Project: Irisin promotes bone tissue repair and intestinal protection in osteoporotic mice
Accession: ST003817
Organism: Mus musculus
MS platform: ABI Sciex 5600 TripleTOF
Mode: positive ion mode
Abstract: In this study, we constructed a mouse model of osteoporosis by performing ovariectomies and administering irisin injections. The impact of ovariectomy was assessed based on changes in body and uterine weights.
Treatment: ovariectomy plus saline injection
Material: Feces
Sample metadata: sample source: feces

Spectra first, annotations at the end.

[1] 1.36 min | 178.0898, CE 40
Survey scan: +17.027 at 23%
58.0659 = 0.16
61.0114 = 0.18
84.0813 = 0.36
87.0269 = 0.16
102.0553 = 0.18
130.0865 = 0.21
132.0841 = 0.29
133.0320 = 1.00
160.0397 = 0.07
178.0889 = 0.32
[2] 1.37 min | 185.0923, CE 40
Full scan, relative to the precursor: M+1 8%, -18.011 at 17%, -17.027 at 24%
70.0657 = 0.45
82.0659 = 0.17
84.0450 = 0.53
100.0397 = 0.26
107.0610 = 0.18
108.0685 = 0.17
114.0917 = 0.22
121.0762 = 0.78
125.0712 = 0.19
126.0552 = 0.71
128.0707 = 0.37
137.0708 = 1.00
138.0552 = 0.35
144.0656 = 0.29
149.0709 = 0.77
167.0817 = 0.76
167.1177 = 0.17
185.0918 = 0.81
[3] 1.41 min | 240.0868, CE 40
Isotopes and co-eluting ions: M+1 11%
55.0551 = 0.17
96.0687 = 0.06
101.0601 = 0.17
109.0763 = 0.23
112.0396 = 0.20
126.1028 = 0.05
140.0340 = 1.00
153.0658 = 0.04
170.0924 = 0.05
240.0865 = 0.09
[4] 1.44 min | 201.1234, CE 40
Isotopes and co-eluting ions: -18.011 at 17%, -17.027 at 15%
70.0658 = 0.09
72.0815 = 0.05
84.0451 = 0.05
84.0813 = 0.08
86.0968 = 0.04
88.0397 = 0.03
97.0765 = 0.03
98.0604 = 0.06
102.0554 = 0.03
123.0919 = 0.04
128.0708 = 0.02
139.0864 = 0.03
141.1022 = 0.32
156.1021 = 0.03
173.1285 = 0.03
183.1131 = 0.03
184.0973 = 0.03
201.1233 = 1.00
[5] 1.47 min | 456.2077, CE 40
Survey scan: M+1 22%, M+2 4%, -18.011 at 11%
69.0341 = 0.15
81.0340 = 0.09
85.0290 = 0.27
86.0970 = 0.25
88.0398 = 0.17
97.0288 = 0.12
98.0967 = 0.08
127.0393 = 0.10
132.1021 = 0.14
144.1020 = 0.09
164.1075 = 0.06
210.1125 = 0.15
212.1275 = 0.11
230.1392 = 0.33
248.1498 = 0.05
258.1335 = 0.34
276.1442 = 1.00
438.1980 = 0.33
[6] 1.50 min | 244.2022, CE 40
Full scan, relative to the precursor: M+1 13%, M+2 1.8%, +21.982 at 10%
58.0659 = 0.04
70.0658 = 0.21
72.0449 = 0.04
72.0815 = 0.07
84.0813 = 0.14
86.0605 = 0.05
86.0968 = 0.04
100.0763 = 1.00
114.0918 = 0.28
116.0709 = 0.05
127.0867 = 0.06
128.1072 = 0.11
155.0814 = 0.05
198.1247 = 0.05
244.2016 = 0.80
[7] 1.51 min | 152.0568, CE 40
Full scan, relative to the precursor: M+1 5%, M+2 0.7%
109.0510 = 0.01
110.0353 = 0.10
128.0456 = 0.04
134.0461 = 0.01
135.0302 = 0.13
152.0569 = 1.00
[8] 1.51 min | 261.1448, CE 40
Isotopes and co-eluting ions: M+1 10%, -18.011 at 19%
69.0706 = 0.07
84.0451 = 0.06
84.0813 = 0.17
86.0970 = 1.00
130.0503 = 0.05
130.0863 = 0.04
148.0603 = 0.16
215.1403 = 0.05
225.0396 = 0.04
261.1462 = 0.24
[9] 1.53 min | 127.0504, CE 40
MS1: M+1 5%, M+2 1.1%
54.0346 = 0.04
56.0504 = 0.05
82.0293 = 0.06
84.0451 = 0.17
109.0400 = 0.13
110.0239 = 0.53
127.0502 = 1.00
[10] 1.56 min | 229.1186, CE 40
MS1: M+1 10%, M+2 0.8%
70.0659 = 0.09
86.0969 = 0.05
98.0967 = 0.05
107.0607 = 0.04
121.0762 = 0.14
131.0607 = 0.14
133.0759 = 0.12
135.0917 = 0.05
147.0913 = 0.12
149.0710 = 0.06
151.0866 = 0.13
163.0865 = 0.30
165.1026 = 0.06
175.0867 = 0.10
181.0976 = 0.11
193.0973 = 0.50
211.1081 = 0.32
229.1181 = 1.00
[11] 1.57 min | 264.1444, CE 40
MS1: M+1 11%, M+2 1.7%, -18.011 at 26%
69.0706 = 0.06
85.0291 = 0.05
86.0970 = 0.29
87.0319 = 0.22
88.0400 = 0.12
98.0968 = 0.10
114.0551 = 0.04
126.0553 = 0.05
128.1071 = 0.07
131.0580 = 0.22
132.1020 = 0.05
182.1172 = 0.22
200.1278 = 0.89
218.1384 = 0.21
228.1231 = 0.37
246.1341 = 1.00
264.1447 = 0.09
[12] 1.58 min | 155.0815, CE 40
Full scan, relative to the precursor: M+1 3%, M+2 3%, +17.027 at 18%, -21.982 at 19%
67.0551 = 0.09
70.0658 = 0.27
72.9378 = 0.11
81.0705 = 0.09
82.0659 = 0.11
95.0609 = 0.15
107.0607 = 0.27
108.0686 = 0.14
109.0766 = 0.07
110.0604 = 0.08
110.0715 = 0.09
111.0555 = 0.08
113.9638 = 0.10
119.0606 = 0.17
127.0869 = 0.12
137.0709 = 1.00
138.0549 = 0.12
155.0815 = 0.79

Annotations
1 (178.0898): C7H16NO2S+; most likely C7H15NO2S as [M+H]+. No structure assigned. (p = 0.99).
Peaks:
- 58.0659 = C3H8N+
- 61.0114 = C2H5S+
- 84.0813 = C5H10N+
- 87.0269 = C4H7S+
- 102.0553 = C4H8NO2+
- 130.0865 = C6H12NO2+
- 132.0841 = C6H14NS+
- 133.0320 = C5H9O2S+
- 178.0889 = C7H16NO2S+ (precursor)
Chance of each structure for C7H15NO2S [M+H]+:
- 2-(dimethylamino)-4-methylsulfanylbutanoic acid, CSCCC(C(=O)O)N(C)C: 0.35
- 2-(ethylamino)-4-methylsulfanylbutanoic acid, CCNC(CCSC)C(=O)O: 0.06
- something else: 0.59
2 (185.0923): Ion formula C8H13N2O3+; adduct and structure open. Class: Diazines.
Peaks:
- 70.0657 = C4H8N+
- 82.0659 = C5H8N+
- 84.0450 = C4H6NO+
- 100.0397 = C4H6NO2+
- 107.0610 = C6H7N2+
- 108.0685 = C6H8N2+•
- 114.0917 = C6H12NO+
- 121.0762 = C7H9N2+
- 125.0712 = C6H9N2O+
- 126.0552 = C6H8NO2+
- 128.0707 = C6H10NO2+
- 137.0708 = C7H9N2O+
- 138.0552 = C7H8NO2+
- 144.0656 = C6H10NO3+
- 149.0709 = C8H9N2O+
- 167.0817 = C8H11N2O2+
- 185.0918 = C8H13N2O3+ (precursor)
Chance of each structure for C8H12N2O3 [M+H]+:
- Cc1nccc(C(O)C(O)CO)n1 (in silico): 0.08
- 3-[3-(hydroxymethyl)pyrazin-2-yl]propane-1,2-diol, OCc1nccnc1CC(O)CO: 0.07
- 1-(5-methylpyrazin-2-yl)propane-1,2,3-triol, Cc1cnc(C(O)C(O)CO)cn1: 0.06
- 1-(6-methylpyrazin-2-yl)propane-1,2,3-triol, Cc1cncc(C(O)C(O)CO)n1: 0.06
- something else: 0.73
3 (240.0868): C11H14NO5+; most likely C11H13NO5 as [M+H]+. No structure assigned. (p = 0.93).
Peaks:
- 55.0551 = C4H7+
- 101.0601 = C5H9O2+
- 112.0396 = C5H6NO2+
- 140.0340 = C6H6NO3+
- 240.0865 = C11H14NO5+ (precursor)
4 (201.1234): Ion formula C9H17N2O3+; adduct and structure open. (p = 0.99).
Peaks:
- 70.0658 = C4H8N+
- 72.0815 = C4H10N+
- 84.0451 = C4H6NO+
- 84.0813 = C5H10N+
- 86.0968 = C5H12N+
- 88.0397 = C3H6NO2+
- 97.0765 = C5H9N2+
- 98.0604 = C5H8NO+
- 102.0554 = C4H8NO2+
- 123.0919 = C7H11N2+
- 128.0708 = C6H10NO2+
- 139.0864 = C7H11N2O+
- 141.1022 = C7H13N2O+
- 156.1021 = C8H14NO2+
- 173.1285 = C8H17N2O2+
- 183.1131 = C9H15N2O2+
- 184.0973 = C9H14NO3+
- 201.1233 = C9H17N2O3+ (precursor)
5 (456.2077): C18H34NO12+; most likely C18H33NO12 as [M+H]+. No structure assigned.
Peaks:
- 69.0341 = C4H5O+
- 81.0340 = C5H5O+
- 85.0290 = C4H5O2+
- 86.0970 = C5H12N+
- 88.0398 = C3H6NO2+
- 97.0288 = C5H5O2+
- 98.0967 = C6H12N+
- 127.0393 = C6H7O3+
- 132.1021 = C6H14NO2+
- 144.1020 = C7H14NO2+
- 164.1075 = C10H14NO+
- 210.1125 = C11H16NO3+
- 230.1392 = C11H20NO4+
- 248.1498 = C11H22NO5+
- 258.1335 = C12H20NO5+
- 276.1442 = C12H22NO6+
- 438.1980 = C18H32NO11+
Chance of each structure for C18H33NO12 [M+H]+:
- CC(C)CC(NCC1(O)OCC(O)C(OC2OC(CO)C(O)C(O)C2O)C1O)C(=O)O: 0.23
- CC(C)CC(NCC1(O)OC(CO)C(OC2OC(CO)C(O)C(O)C2O)C1O)C(=O)O: 0.13
- something else: 0.64
6 (244.2022): C12H26N3O2+; most likely C12H25N3O2 as [M+H]+. No structure assigned. Class: Carboxylic acids and derivatives.
Peaks:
- 58.0659 = C3H8N+
- 70.0658 = C4H8N+
- 72.0449 = C3H6NO+
- 72.0815 = C4H10N+
- 84.0813 = C5H10N+
- 86.0605 = C4H8NO+
- 86.0968 = C5H12N+
- 100.0763 = C5H10NO+
- 114.0918 = C6H12NO+
- 116.0709 = C5H10NO2+
- 127.0867 = C6H11N2O+
- 128.1072 = C7H14NO+
- 244.2016 = C12H26N3O2+ (precursor)
Chance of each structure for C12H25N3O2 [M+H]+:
- CCC(=O)NCCCCNCCCNC(C)=O (in silico): 0.17
- CCC(=O)NCCCNCCCCNC(C)=O (in silico): 0.04
- something else: 0.79
7 (152.0568): [M+H]+ of guanine (C5H5N5O); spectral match. Nc1nc(=O)c2[nH]cnc2[nH]1.
Peaks:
- 109.0510 = C4H5N4+
- 110.0353 = C4H4N3O+
- 134.0461 = C5H4N5+
- 135.0302 = C5H3N4O+
- 152.0569 = C5H6N5O+ (precursor)
8 (261.1448): Tentative: Leu-Glu (C11H20N2O5, [M+H]+), CC(C)CC(N)C(=O)NC(CCC(=O)O)C(=O)O, or a close isomer. (Organic acids and derivatives / Carboxylic acids and derivatives).
Peaks:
- 69.0706 = C5H9+
- 84.0451 = C4H6NO+
- 84.0813 = C5H10N+
- 86.0970 = C5H12N+
- 130.0503 = C5H8NO3+
- 130.0863 = C6H12NO2+
- 148.0603 = C5H10NO4+
- 215.1403 = C10H19N2O3+
- 261.1462 = C11H21N2O5+ (precursor)
9 (127.0504): [M+H]+, C5H6N2O2, Cc1cnc(O)nc1O, Thymine [level 2]. Class: Organoheterocyclic compounds / Diazines.
Peaks:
- 54.0346 = C3H4N+
- 56.0504 = C3H6N+
- 82.0293 = C4H4NO+
- 84.0451 = C4H6NO+
- 109.0400 = C5H5N2O+
- 110.0239 = C5H4NO2+
- 127.0502 = C5H7N2O2+ (precursor)
10 (229.1186): Ion formula C10H17N2O4+; adduct and structure open. Class: Diazines. (p = 0.97).
Peaks:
- 70.0659 = C4H8N+
- 86.0969 = C5H12N+
- 98.0967 = C6H12N+
- 107.0607 = C6H7N2+
- 121.0762 = C7H9N2+
- 131.0607 = C8H7N2+
- 133.0759 = C8H9N2+
- 135.0917 = C8H11N2+
- 147.0913 = C9H11N2+
- 149.0710 = C8H9N2O+
- 151.0866 = C8H11N2O+
- 163.0865 = C9H11N2O+
- 165.1026 = C9H13N2O+
- 175.0867 = C10H11N2O+
- 181.0976 = C9H13N2O2+
- 193.0973 = C10H13N2O2+
- 211.1081 = C10H15N2O3+
- 229.1181 = C10H17N2O4+ (precursor)
11 (264.1444): C11H22NO6+; most likely C11H21NO6 as [M+H]+. No structure assigned. Class: Carboxylic acids and derivatives.
Peaks:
- 69.0706 = C5H9+
- 85.0291 = C4H5O2+
- 86.0970 = C5H12N+
- 88.0400 = C3H6NO2+
- 98.0968 = C6H12N+
- 114.0551 = C5H8NO2+
- 126.0553 = C6H8NO2+
- 128.1071 = C7H14NO+
- 132.1020 = C6H14NO2+
- 228.1231 = C11H18NO4+
- 246.1341 = C11H20NO5+
- 264.1447 = C11H22NO6+ (precursor)
Chance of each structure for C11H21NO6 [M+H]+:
- CC(C)CC(NCC(=O)C(O)C(O)CO)C(=O)O: 0.42
- CC(C)CC(NCC1(O)OCC(O)C1O)C(=O)O (in silico): 0.06
- CCC(C)C(NCC(=O)C(O)C(O)CO)C(=O)O: 0.04
- something else: 0.48
12 (155.0815): C7H11N2O2+; most likely C7H10N2O2 as [M+H]+. No structure assigned.
Peaks:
- 67.0551 = C5H7+
- 70.0658 = C4H8N+
- 81.0705 = C6H9+
- 82.0659 = C5H8N+
- 95.0609 = C5H7N2+
- 107.0607 = C6H7N2+
- 108.0686 = C6H8N2+•
- 109.0766 = C6H9N2+
- 110.0604 = C6H8NO+
- 111.0555 = C5H7N2O+
- 119.0606 = C7H7N2+
- 127.0869 = C6H11N2O+
- 137.0709 = C7H9N2O+
- 138.0549 = C7H8NO2+
- 155.0815 = C7H11N2O2+ (precursor)
Chance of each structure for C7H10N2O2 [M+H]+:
- 3-pyrazin-2-ylpropane-1,2-diol, OCC(O)Cc1cnccn1: 0.30
- 3-pyrazin-2-ylpropane-1,1-diol, OC(O)CCc1cnccn1: 0.03
- 1-(3-methylpyrazin-2-yl)ethane-1,2-diol, Cc1nccnc1C(O)CO (in silico): 0.03
- OCCc1nccnc1CO (in silico): 0.03
- something else: 0.61
